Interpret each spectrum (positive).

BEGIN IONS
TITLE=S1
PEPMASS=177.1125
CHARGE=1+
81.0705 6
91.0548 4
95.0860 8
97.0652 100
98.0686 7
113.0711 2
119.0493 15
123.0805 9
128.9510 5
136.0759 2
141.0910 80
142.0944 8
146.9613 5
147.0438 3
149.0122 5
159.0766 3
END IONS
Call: Likely formula C8H16O4 ([M+H]+, ion C8H17O4+). It comes off at 0.7 min.
Chance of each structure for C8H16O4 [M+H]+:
CC(O)C1(O)CCC(O)OC1C (in silico), p=0.18
2,3-Dihydropyrenophorolic acid, CC(O)CCC(O)CCC(=O)O, p=0.04
none of these, p=0.78
Fragment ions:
81.0705: C6H9+ (loss of C2H8O4)
95.0860: C7H11+ (loss of CH6O4)
97.0652: C6H9O+ (loss of C2H8O3)
123.0805: C8H11O+ (loss of 3 H2O)
141.0910: C8H13O2+ (loss of 2 H2O)

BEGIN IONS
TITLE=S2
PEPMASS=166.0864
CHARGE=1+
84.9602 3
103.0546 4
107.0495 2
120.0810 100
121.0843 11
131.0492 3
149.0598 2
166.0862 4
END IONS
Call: Ion formula C9H12NO2+; adduct and structure open. Class: Carboxylic acids and derivatives. It comes off at 0.7 min.
Fragment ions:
120.0810: C8H10N+ (loss of CH2O2)
166.0862: C9H12NO2+ precursor

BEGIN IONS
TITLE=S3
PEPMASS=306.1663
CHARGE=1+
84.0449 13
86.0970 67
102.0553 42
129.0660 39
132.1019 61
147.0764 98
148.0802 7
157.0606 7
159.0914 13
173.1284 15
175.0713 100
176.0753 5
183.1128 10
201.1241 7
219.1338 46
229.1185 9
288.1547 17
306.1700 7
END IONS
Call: Likely formula C12H23N3O6 ([M+H]+, ion C12H24N3O6+). It comes off at 0.7 min.
Chance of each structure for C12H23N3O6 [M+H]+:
Ser-Ser-Leu, CC(C)CC(NC(=O)C(CO)NC(=O)C(N)CO)C(=O)O, p=0.49
Ser-Ser-Ile, CCC(C)C(NC(=O)C(CO)NC(=O)C(N)CO)C(=O)O, p=0.10
none of these, p=0.41
Fragment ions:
84.0449: C4H6NO+
86.0970: C5H12N+
102.0553: C4H8NO2+
129.0660: C5H9N2O2+ (loss of C7H15NO4)
132.1019: C6H14NO2+ (loss of C6H10N2O4)
147.0764: C5H11N2O3+ (loss of C7H13NO3)
157.0606: C6H9N2O3+ (loss of C6H15NO3)
159.0914: C10H11N2+ (loss of C2H13NO6)
173.1284: C8H17N2O2+ (loss of C4H7NO4)
175.0713: C6H11N2O4+ (loss of C6H13NO2)
183.1128: C9H15N2O2+ (loss of C3H9NO4)
201.1241: C9H17N2O3+ (loss of C3H7NO3)
219.1338: C9H19N2O4+ (loss of C3H5NO2)
229.1185: C10H17N2O4+ (loss of C2H7NO2)
288.1547: C12H22N3O5+ (loss of H2O)
306.1700: C12H24N3O6+ precursor

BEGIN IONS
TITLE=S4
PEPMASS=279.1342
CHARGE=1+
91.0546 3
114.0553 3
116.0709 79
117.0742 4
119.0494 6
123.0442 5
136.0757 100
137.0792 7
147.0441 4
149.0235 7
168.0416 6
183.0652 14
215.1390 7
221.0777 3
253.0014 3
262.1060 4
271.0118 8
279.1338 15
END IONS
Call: C14H18N2O4, [M+H]+: tyrosyl-proline or an isomer (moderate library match). NC(Cc1ccc(O)cc1)C(=O)N1CCCC1C(=O)O. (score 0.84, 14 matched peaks). It comes off at 0.7 min.
Fragment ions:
91.0546: C7H7+ (loss of C7H12N2O4)
114.0553: C5H8NO2+ (loss of C9H11NO2)
116.0709: C5H10NO2+ (loss of C9H9NO2)
119.0494: C8H7O+ (loss of C6H12N2O3)
136.0757: C8H10NO+ (loss of C6H9NO3)
147.0441: C9H7O2+ (loss of C5H12N2O2)
149.0235: C8H5O3+ (loss of C6H14N2O)
279.1338: C14H19N2O4+ precursor

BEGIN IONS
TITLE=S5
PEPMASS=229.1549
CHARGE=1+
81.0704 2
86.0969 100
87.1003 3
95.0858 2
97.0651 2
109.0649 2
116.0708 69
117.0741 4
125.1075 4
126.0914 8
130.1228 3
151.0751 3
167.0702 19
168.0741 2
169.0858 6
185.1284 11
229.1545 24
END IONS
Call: Likely formula C11H20N2O3 ([M+H]+, ion C11H21N2O3+). It comes off at 0.7 min.
Chance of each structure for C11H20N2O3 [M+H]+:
Leucylproline, CC(C)CC(N)C(=O)N1CCCC1C(=O)O, p=0.09
H-Ile-Pro-OH, CCC(C)C(N)C(=O)N1CCCC1C(=O)O, p=0.03
none of these, p=0.88
Fragment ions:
86.0969: C5H12N+ (loss of C6H9NO3)
116.0708: C5H10NO2+ (loss of C6H11NO)
126.0914: C7H12NO+ (loss of C4H9NO2)
169.0858: C9H13O3+ (loss of C2H8N2)
185.1284: C9H17N2O2+ (loss of C2H4O)
229.1545: C11H21N2O3+ precursor

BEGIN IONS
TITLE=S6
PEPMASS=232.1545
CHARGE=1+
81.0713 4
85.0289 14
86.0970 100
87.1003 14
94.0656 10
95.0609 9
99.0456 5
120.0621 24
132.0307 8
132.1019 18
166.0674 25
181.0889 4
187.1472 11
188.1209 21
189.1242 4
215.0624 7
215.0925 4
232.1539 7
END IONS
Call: Ion formula C11H22NO4+; adduct and structure open. It comes off at 0.8 min.
Fragment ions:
85.0289: C4H5O2+ (loss of C7H17NO2)
86.0970: C5H12N+ (loss of C6H10O4)
94.0656: C6H8N+ (loss of C5H14O4)
132.1019: C6H14NO2+ (loss of C5H8O2)
232.1539: C11H22NO4+ precursor

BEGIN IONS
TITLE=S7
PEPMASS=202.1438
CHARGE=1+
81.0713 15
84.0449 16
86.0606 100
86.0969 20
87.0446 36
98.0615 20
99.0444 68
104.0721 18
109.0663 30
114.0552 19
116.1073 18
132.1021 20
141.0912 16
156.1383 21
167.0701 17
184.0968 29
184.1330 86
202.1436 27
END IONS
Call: Likely formula C10H19NO3 ([M+H]+, ion C10H20NO3+). It comes off at 0.8 min.
Fragment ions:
84.0449: C4H6NO+ (loss of C6H14O2)
86.0606: C4H8NO+ (loss of C6H12O2)
86.0969: C5H12N+ (loss of C5H8O3)
87.0446: C4H7O2+ (loss of C6H13NO)
99.0444: C5H7O2+ (loss of C5H13NO)
114.0552: C5H8NO2+ (loss of C5H12O)
116.1073: C6H14NO+ (loss of C4H6O2)
132.1021: C6H14NO2+ (loss of C4H6O)
141.0912: C8H13O2+ (loss of C2H7NO)
156.1383: C9H18NO+ (loss of CH2O2)
184.1330: C10H18NO2+ (loss of H2O)
202.1436: C10H20NO3+ precursor

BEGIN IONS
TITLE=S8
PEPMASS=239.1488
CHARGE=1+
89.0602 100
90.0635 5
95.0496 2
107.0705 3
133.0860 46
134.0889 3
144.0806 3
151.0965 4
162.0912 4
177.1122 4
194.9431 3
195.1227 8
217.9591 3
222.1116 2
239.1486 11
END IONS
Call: Ion formula C10H23O6+; adduct and structure open. May be an in-source fragment. It comes off at 0.9 min.
Fragment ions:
89.0602: C4H9O2+ (loss of C6H14O4)
151.0965: C6H15O4+ (loss of C4H8O2)
177.1122: C8H17O4+ (loss of C2H6O2)
195.1227: C8H19O5+ (loss of C2H4O)
239.1486: C10H23O6+ precursor

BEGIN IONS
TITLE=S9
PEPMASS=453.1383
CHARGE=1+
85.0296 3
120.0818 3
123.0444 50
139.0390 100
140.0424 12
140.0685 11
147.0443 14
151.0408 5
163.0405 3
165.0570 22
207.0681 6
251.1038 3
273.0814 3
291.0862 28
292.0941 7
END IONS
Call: Likely formula C21H24O11 ([M+H]+, ion C21H25O11+). Class: Flavonoids. It comes off at 0.9 min.
Chance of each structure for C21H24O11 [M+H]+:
Catechin 7-O-glucopyranoside, OCC1OC(Oc2cc(O)c3c(c2)OC(c2ccc(O)c(O)c2)C(O)C3)C(O)C(O)C1O, p=0.50
Catechin-5-O-glucoside, OCC1OC(Oc2cc(O)cc3c2CC(O)C(c2ccc(O)c(O)c2)O3)C(O)C(O)C1O, p=0.17
Catechin 4'-O-glucopyranoside, OCC1OC(Oc2ccc(C3Oc4cc(O)cc(O)c4CC3O)cc2O)C(O)C(O)C1O, p=0.07
Catechin 3'-glucoside, OCC1OC(Oc2cc(C3Oc4cc(O)cc(O)c4CC3O)ccc2O)C(O)C(O)C1O, p=0.05
none of these, p=0.21
Fragment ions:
123.0444: C7H7O2+
139.0390: C7H7O3+
147.0443: C9H7O2+
291.0862: C15H15O6+ (loss of C6H10O5)

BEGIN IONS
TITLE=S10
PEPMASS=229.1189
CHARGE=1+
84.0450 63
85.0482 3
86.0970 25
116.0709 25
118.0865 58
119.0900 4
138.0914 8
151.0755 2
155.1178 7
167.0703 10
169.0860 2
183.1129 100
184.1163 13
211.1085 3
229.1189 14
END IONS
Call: Tentative: Pyroglutamylvaline (C10H16N2O4, [M+H]+), CC(C)C(NC(=O)C1CCC(=O)N1)C(=O)O, or a close isomer. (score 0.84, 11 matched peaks). It comes off at 0.9 min.
Fragment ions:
84.0450: C4H6NO+ (loss of C6H11NO3)
86.0970: C5H12N+ (loss of C5H5NO4)
116.0709: C5H10NO2+ (loss of C5H7NO2)
118.0865: C5H12NO2+ (loss of C5H5NO2)
138.0914: C8H12NO+ (loss of C2H5NO3)
155.1178: C8H15N2O+ (loss of C2H2O3)
183.1129: C9H15N2O2+ (loss of CH2O2)
211.1085: C10H15N2O3+ (loss of H2O)
229.1189: C10H17N2O4+ precursor

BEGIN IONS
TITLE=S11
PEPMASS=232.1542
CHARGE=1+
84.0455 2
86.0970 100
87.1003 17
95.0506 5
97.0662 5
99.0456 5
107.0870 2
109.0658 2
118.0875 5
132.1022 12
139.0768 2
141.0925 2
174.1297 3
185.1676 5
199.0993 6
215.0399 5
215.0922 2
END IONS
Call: Ion formula C11H22NO4+; adduct and structure open. It comes off at 0.9 min.
Fragment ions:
86.0970: C5H12N+ (loss of C6H10O4)
132.1022: C6H14NO2+ (loss of C5H8O2)

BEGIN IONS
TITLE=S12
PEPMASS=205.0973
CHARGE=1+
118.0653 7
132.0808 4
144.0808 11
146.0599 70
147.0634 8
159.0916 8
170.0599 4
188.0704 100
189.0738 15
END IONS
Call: Neutral formula C11H12N2O2 ([M+H]+); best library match Tryptophan, SMILES NC(Cc1c[nH]c2ccccc12)C(=O)O. The spectrum does not separate it from O=C(O)CNCc1c[nH]c2ccccc12. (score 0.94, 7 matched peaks). It comes off at 1.0 min.
Fragment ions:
118.0653: C8H8N+ (loss of C3H5NO2)
132.0808: C9H10N+ (loss of C2H3NO2)
144.0808: C10H10N+ (loss of CH3NO2)
146.0599: C9H8NO+ (loss of C2H5NO)
159.0916: C10H11N2+ (loss of CH2O2)
170.0599: C11H8NO+ (loss of H2O + NH3)
188.0704: C11H10NO2+ (loss of NH3)

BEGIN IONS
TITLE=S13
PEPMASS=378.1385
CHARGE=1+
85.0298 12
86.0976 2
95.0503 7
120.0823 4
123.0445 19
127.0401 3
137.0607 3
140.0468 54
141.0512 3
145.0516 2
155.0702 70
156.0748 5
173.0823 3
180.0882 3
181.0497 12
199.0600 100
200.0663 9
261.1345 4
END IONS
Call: [M+NH4]+ of C15H20O10: Glucosyringic acid, COc1cc(C(=O)O)cc(OC)c1OC1OC(CO)C(O)C(O)C1O, or an isomer much like it. It comes off at 1.0 min.
Chance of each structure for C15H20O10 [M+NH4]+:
Glucosyringic acid, COc1cc(C(=O)O)cc(OC)c1OC1OC(CO)C(O)C(O)C1O, p=0.40
Benzoic acid + 1O, 2MeO, O-Hex, COc1cc(C(=O)OC2OC(CO)C(O)C(O)C2O)cc(OC)c1O, p=0.12
none of these, p=0.48
Fragment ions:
123.0445: C7H7O2+
140.0468: C7H8O3+•
155.0702: C8H11O3+
181.0497: C9H9O4+ (loss of C6H15NO6)
199.0600: C9H11O5+ (loss of C6H13NO5)

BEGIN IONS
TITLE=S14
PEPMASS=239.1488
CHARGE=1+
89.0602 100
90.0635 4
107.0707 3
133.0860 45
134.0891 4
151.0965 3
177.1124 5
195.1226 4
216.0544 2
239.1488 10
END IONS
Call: Ion formula C10H23O6+; adduct and structure open. May be an in-source fragment. It comes off at 1.0 min.
Fragment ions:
89.0602: C4H9O2+ (loss of C6H14O4)
177.1124: C8H17O4+ (loss of C2H6O2)
195.1226: C8H19O5+ (loss of C2H4O)
239.1488: C10H23O6+ precursor

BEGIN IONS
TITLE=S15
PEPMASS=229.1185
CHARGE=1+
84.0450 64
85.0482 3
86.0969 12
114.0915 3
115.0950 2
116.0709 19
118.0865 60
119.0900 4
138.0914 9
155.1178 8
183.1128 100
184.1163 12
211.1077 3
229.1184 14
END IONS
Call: Putatively Pyroglutamylvaline (C10H16N2O4, [M+H]+): CC(C)C(NC(=O)C1CCC(=O)N1)C(=O)O. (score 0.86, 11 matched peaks). It comes off at 1.0 min.
Fragment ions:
84.0450: C4H6NO+ from *C1CCC(=O)N1
86.0969: C5H12N+ (loss of C5H5NO4)
116.0709: C5H10NO2+ (loss of C5H7NO2)
118.0865: C5H12NO2+ (loss of C5H5NO2)
138.0914: C8H12NO+ (loss of C2H5NO3)
155.1178: C8H15N2O+ (loss of C2H2O3)
183.1128: C9H15N2O2+ (loss of CH2O2)
211.1077: C10H15N2O3+ (loss of H2O)
229.1184: C10H17N2O4+ precursor

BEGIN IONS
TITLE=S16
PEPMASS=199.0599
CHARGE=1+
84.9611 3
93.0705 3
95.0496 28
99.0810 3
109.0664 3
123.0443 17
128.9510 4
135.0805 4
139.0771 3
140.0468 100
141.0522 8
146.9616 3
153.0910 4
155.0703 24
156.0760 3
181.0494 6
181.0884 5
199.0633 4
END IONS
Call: [M+H]+ of C9H10O5. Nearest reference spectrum Syringic acid, COc1cc(C(=O)O)cc(OC)c1O; the fit is partial, so an isomer is as likely. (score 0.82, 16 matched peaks) May be an in-source fragment of S13. It comes off at 1.1 min.
Fragment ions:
95.0496: C6H7O+ (loss of C3H4O4)
123.0443: C7H7O2+ (loss of C2H4O3)
140.0468: C7H8O3+•
155.0703: C8H11O3+ (loss of CO2)
181.0494: C9H9O4+ (loss of H2O)

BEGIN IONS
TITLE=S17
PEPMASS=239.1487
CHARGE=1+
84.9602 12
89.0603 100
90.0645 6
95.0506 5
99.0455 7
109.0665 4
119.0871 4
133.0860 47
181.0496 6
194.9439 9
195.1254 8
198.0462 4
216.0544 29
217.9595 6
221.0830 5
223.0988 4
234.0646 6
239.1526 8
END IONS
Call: Ion formula C10H23O6+; adduct and structure open. May be an in-source fragment. It comes off at 1.1 min.
Fragment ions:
89.0603: C4H9O2+ (loss of C6H14O4)

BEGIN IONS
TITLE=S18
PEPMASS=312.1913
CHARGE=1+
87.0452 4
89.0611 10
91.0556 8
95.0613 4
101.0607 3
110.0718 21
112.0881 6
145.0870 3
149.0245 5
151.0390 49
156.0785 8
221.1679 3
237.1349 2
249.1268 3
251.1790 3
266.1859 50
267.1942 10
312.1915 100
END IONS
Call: Likely formula C15H25N3O4 ([M+H]+, ion C15H26N3O4+). It comes off at 1.2 min.
Chance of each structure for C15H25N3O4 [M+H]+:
CCCCCC1OC(O)CC1n1cnc(CC(N)C(=O)O)c1, p=0.09
O=C(CCCCCCCCO)NC(Cc1cnc[nH]1)C(=O)O (in silico), p=0.06
none of these, p=0.85
Fragment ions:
87.0452: C4H7O2+
95.0613: C5H7N2+
101.0607: C5H9O2+
110.0718: C5H8N3+
145.0870: C7H13O3+ (loss of C8H13N3O)
149.0245: C8H5O3+ (loss of C7H21N3O)
151.0390: C8H7O3+ (loss of C7H19N3O)
266.1859: C14H24N3O2+ (loss of CH2O2)
267.1942: C14H25N3O2+•
312.1915: C15H26N3O4+ precursor

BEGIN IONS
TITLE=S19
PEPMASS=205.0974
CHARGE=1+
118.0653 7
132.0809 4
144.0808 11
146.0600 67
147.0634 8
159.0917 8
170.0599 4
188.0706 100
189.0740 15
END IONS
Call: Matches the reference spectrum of Tryptophan. Formula C11H12N2O2, ion [M+H]+, structure NC(Cc1c[nH]c2ccccc12)C(=O)O. The spectrum does not separate it from O=C(O)CNCc1c[nH]c2ccccc12. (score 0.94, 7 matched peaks). It comes off at 1.2 min.
Fragment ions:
118.0653: C8H8N+ (loss of C3H5NO2)
132.0809: C9H10N+ (loss of C2H3NO2)
144.0808: C10H10N+ (loss of CH3NO2)
146.0600: C9H8NO+ (loss of C2H5NO)
159.0917: C10H11N2+ (loss of CH2O2)
170.0599: C11H8NO+ (loss of H2O + NH3)
188.0706: C11H10NO2+ (loss of NH3)

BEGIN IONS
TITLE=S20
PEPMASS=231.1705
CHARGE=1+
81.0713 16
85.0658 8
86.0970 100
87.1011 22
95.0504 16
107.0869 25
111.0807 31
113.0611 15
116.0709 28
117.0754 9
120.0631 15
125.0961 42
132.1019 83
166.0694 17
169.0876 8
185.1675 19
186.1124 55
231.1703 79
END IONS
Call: Likely formula C11H22N2O3 ([M+H]+, ion C11H23N2O3+). It comes off at 1.2 min.
Fragment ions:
85.0658: C5H9O+ (loss of C6H14N2O2)
86.0970: C5H12N+ (loss of C6H11NO3)
111.0807: C7H11O+ (loss of C4H12N2O2)
116.0709: C5H10NO2+ (loss of C6H13NO)
125.0961: C8H13O+ (loss of C3H10N2O2)
132.1019: C6H14NO2+ (loss of C5H9NO)
186.1124: C9H16NO3+ (loss of C2H7N)
231.1703: C11H23N2O3+ precursor

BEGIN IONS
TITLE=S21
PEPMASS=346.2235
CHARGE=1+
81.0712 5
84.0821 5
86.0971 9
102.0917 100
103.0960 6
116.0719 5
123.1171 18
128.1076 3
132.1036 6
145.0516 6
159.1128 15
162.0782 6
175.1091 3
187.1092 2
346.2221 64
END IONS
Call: Likely formula C17H31NO6 ([M+H]+, ion C17H32NO6+). It comes off at 1.2 min.
Chance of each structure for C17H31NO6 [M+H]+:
CC1(C)CC(OC(=O)CCC(=O)OCCO)CC(C)(C)N1CCO (in silico), p=0.16
CC1(C)CC(OCCOC(=O)CCC(=O)O)CC(C)(C)N1CCO (in silico), p=0.05
none of these, p=0.79
Fragment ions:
86.0971: C5H12N+
102.0917: C5H12NO+
123.1171: C9H15+
346.2221: C17H32NO6+ precursor

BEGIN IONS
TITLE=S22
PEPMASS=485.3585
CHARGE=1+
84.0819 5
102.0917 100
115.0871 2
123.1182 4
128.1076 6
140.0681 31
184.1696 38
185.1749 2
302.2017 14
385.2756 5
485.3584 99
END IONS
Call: Likely formula C26H48N2O6 ([M+H]+, ion C26H49N2O6+). It comes off at 1.3 min.
Chance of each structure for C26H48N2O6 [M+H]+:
CC1(C)CC(OC(=O)CCC(=O)OC2CC(C)(C)N(CCO)C(C)(C)C2)CC(C)(C)N1CCO, p=0.49
CCON1C(C)(C)CC(OC(=O)CCC(=O)OC2CC(C)(C)N(OCC)C(C)(C)C2)CC1(C)C, p=0.05
none of these, p=0.46
Fragment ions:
84.0819: C5H10N+
102.0917: C5H12NO+
128.1076: C7H14NO+
184.1696: C11H22NO+
385.2756: C25H37O3+ (loss of CH12N2O3)
485.3584: C26H49N2O6+ precursor

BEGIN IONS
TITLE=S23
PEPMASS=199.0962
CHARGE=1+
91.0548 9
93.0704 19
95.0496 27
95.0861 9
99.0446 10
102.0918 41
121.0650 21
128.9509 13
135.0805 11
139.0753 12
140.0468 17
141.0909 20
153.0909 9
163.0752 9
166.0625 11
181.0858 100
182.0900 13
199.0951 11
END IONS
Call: Likely formula C10H14O4 ([M+H]+, ion C10H15O4+). It comes off at 1.3 min.
Fragment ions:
91.0548: C7H7+ (loss of C3H8O4)
93.0704: C7H9+ (loss of C3H6O4)
95.0496: C6H7O+ (loss of C4H8O3)
95.0861: C7H11+ (loss of C3H4O4)
99.0446: C5H7O2+ (loss of C5H8O2)
121.0650: C8H9O+ (loss of C2H6O3)
135.0805: C9H11O+ (loss of CH2O2 + H2O)
139.0753: C8H11O2+ (loss of C2H4O2)
140.0468: C7H8O3+•
141.0909: C8H13O2+ (loss of C2H2O2)
153.0909: C9H13O2+ (loss of CH2O2)
163.0752: C10H11O2+ (loss of 2 H2O)
166.0625: C9H10O3+•
181.0858: C10H13O3+ (loss of H2O)
199.0951: C10H15O4+ precursor

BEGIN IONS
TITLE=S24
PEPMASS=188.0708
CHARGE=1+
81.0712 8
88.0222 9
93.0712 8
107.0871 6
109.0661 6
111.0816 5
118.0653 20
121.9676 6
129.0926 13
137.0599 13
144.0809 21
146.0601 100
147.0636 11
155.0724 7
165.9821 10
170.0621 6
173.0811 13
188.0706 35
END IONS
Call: Ion formula C11H10NO2+; adduct and structure open. It comes off at 1.3 min.
Fragment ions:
118.0653: C8H8N+ (loss of C3H2O2)
144.0809: C10H10N+ (loss of CO2)
146.0601: C9H8NO+ (loss of C2H2O)
188.0706: C11H10NO2+ precursor

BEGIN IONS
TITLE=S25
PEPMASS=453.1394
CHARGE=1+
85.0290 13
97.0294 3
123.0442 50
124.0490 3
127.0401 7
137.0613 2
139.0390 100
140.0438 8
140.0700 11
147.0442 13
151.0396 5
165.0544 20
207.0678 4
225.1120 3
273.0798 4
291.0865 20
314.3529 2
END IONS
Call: Likely formula C21H24O11 ([M+H]+, ion C21H25O11+). It comes off at 1.4 min.
Chance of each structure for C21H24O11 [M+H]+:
Catechin 7-O-glucopyranoside, OCC1OC(Oc2cc(O)c3c(c2)OC(c2ccc(O)c(O)c2)C(O)C3)C(O)C(O)C1O, p=0.50
Catechin-5-O-glucoside, OCC1OC(Oc2cc(O)cc3c2CC(O)C(c2ccc(O)c(O)c2)O3)C(O)C(O)C1O, p=0.17
Catechin 4'-O-glucopyranoside, OCC1OC(Oc2ccc(C3Oc4cc(O)cc(O)c4CC3O)cc2O)C(O)C(O)C1O, p=0.07
Catechin 3'-glucoside, OCC1OC(Oc2cc(C3Oc4cc(O)cc(O)c4CC3O)ccc2O)C(O)C(O)C1O, p=0.05
none of these, p=0.21
Fragment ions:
85.0290: C4H5O2+
123.0442: C7H7O2+
127.0401: C6H7O3+
139.0390: C7H7O3+
147.0442: C9H7O2+
151.0396: C8H7O3+
165.0544: C9H9O3+
291.0865: C15H15O6+ (loss of C6H10O5)

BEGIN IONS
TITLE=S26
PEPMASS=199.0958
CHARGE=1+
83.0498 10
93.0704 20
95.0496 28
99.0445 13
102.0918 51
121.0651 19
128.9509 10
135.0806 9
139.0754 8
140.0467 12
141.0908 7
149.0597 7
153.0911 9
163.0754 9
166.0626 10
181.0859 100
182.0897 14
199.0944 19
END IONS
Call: Likely formula C10H14O4 ([M+H]+, ion C10H15O4+). It comes off at 1.4 min.
Fragment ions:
83.0498: C5H7O+ (loss of C5H8O3)
93.0704: C7H9+ (loss of C3H6O4)
95.0496: C6H7O+ (loss of C4H8O3)
99.0445: C5H7O2+ (loss of C5H8O2)
121.0651: C8H9O+ (loss of C2H6O3)
135.0806: C9H11O+ (loss of CH2O2 + H2O)
139.0754: C8H11O2+ (loss of C2H4O2)
140.0467: C7H8O3+•
141.0908: C8H13O2+ (loss of C2H2O2)
149.0597: C9H9O2+ (loss of CH6O2)
153.0911: C9H13O2+ (loss of CH2O2)
163.0754: C10H11O2+ (loss of 2 H2O)
166.0626: C9H10O3+•
181.0859: C10H13O3+ (loss of H2O)

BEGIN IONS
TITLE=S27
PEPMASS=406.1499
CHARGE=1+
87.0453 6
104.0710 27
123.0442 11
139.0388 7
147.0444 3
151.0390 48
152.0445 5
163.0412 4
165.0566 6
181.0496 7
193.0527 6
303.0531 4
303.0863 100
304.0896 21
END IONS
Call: Likely formula C20H23NO8 ([M+H]+, ion C20H24NO8+). Class: Flavonoids. It comes off at 1.4 min.
Chance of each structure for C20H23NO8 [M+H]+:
O=C(O)CCCNCc1c(O)cc(O)c2c1OC(c1ccc(O)c(O)c1)C(O)C2 (in silico), p=0.20
none of these, p=0.80
Fragment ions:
104.0710: C4H10NO2+
123.0442: C7H7O2+
139.0388: C7H7O3+
151.0390: C8H7O3+
181.0496: C9H9O4+
303.0863: C16H15O6+ (loss of C4H9NO2)

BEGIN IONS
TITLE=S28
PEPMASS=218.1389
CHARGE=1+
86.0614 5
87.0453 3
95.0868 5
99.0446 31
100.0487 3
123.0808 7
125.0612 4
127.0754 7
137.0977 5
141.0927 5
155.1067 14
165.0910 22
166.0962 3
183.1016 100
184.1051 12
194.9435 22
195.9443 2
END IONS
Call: Likely formula C10H16O4 ([M+NH4]+, ion C10H20NO4+). It comes off at 1.5 min.
Chance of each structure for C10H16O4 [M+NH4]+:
6,9-dioxo-decanoic acid, CC(=O)CCC(=O)CCCCC(=O)O, p=0.18
none of these, p=0.82
Fragment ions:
99.0446: C5H7O2+ (loss of C5H13NO2)
123.0808: C8H11O+ (loss of C2H9NO3)
127.0754: C7H11O2+ (loss of C3H9NO2)
155.1067: C9H15O2+ (loss of CH5NO2)
165.0910: C10H13O2+ (loss of 2 H2O + NH3)
183.1016: C10H15O3+ (loss of H2O + NH3)

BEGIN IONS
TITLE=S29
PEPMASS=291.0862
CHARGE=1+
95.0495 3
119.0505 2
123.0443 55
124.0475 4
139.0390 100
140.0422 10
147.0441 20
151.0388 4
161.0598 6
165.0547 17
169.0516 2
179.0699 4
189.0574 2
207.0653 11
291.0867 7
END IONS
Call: Putatively epicatechin (C15H14O6, [M+H]+): Oc1cc(O)c2c(c1)OC(c1ccc(O)c(O)c1)C(O)C2 The spectrum does not separate it from 3`,4,4`,5,7-Pentahydroxyflavan (Oc1cc(O)c2c(c1)OC(c1ccc(O)c(O)c1)CC2O). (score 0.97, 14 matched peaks). It comes off at 1.5 min.
Fragment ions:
95.0495: C6H7O+ (loss of C9H8O5)
123.0443: C7H7O2+ (loss of C8H8O4)
139.0390: C7H7O3+ (loss of C8H8O3)
147.0441: C9H7O2+ (loss of C6H8O4)
151.0388: C8H7O3+ (loss of C7H8O3)
161.0598: C10H9O2+ (loss of C5H6O4)
165.0547: C9H9O3+ (loss of C6H6O3)
179.0699: C10H11O3+ (loss of C5H4O3)
207.0653: C11H11O4+ (loss of C4H4O2)
291.0867: C15H15O6+ precursor

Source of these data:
Listed for the study as a whole: Homo sapiens, environmental samples
Acquired on: Orbitrap (Q-Exactive)
Study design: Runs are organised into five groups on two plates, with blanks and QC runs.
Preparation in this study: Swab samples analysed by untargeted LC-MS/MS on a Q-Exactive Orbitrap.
Material: swab
Repository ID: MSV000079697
